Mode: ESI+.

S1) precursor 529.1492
529.1498:100[C21H30NaO14+ (precursor)] 469.1285:59[C19H26NaO12+ (loss of C2H4O2)] 131.0694:30[C6H11O3+] 109.0277:15[C6H5O2+] 408.2509:11 127.0380:11[C6H7O3+] 159.0644:10[C7H11O4+] 161.0952:9[C11H13O+] 107.0849:9[C8H11+] 89.0592:9[C4H9O2+]
Identity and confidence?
Likely formula C21H30O14 ([M+Na]+, ion C21H30NaO14+). Elutes at 455 s.

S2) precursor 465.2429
465.2420:100[C23H38NaO8+ (precursor)] 159.0641:29[C7H11O4+] 160.0675:16 429.3344:3 388.1290:1 117.0537:1[C5H9O3+] 109.1004:1 111.0408:1 337.1590:1 127.0356:1
Best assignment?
Likely formula C23H38O8 ([M+Na]+, ion C23H38NaO8+). Likely class: Organooxygen compounds. This ion alone may not settle the call. Elutes at 456 s.

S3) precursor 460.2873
425.2504:100[C23H37O7+ (loss of H2O + NH3)] 121.0639:59[C8H9O+] 155.1056:55[C9H15O2+] 89.0591:41[C4H9O2+] 231.1364:37[C15H19O2+] 133.0849:27[C6H13O3+] 165.0899:27[C10H13O2+] 209.1157:26[C12H17O3+] 129.0900:23[C7H13O2+] 147.0430:23[C9H7O2+]
Annotation?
Likely formula C23H38O8 ([M+NH4]+, ion C23H42NO8+). Likely class: Organooxygen compounds. Elutes at 458 s.

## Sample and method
Source given for the study: environmental samples
Acquired on: Q Exactive
Preparation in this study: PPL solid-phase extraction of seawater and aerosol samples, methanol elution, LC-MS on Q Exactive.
Study design: Non-targeted metabolomics of solid-phase extracted dissolved organic matter from seawater and sea spray aerosol produced in a marine aerosol reactor tank during induced phytoplankton blooms. Samples come from several bloom stages and blanks.
Time: bloom 3
Extract: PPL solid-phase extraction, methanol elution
Study: IIN - MART2018 Sea Spray Aerosol
MassIVE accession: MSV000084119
